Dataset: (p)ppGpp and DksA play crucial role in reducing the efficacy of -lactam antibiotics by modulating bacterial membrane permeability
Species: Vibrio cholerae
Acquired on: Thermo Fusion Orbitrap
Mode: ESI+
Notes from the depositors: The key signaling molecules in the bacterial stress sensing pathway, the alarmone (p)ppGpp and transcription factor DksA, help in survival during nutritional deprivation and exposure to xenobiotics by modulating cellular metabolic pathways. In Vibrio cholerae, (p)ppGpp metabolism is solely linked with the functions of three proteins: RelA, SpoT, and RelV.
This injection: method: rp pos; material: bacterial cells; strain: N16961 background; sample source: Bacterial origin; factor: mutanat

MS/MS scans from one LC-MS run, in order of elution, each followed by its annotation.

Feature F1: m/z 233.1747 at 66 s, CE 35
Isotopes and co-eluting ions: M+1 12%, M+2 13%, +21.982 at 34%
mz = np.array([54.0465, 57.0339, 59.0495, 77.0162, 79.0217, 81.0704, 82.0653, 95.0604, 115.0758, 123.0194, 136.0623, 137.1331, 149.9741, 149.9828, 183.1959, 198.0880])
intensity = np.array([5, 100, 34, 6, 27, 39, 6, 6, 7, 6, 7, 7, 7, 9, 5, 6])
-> The ion is C12H25O4+.
Chance of each structure: C=CCOCC(C)OCC(C)OCC(C)O as [M+H]+, p=0.05; Tetrapropylene glycol, CC(O)COC(C)COC(C)COC(C)CO as [M+H-H2O]+, p=0.05; other, p=0.90
Annotated peaks: 137.1331 = C10H17+; 115.0758 = C6H11O2+; 81.0704 = C6H9+; 59.0495 = C3H7O+; 57.0339 = C3H5O+

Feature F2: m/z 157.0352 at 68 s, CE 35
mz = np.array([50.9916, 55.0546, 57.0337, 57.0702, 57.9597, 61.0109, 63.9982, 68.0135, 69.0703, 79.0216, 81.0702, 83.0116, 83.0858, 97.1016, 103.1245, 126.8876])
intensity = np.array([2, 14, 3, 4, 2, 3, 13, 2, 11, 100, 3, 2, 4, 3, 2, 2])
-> The ion is C4H13O2S2+.
Annotated peaks: 79.0216 = C2H7OS+; 55.0546 = C4H7+

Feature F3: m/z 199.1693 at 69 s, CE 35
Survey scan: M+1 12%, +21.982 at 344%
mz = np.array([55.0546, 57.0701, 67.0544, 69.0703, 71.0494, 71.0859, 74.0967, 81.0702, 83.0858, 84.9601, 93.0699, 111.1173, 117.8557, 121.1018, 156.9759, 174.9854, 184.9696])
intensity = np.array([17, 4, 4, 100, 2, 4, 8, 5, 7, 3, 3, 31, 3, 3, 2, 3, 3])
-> The ion is C12H23O2+.
Annotated peaks: 111.1173 = C8H15+; 83.0858 = C6H11+; 81.0702 = C6H9+; 71.0859 = C5H11+; 69.0703 = C5H9+; 57.0701 = C4H9+; 55.0546 = C4H7+
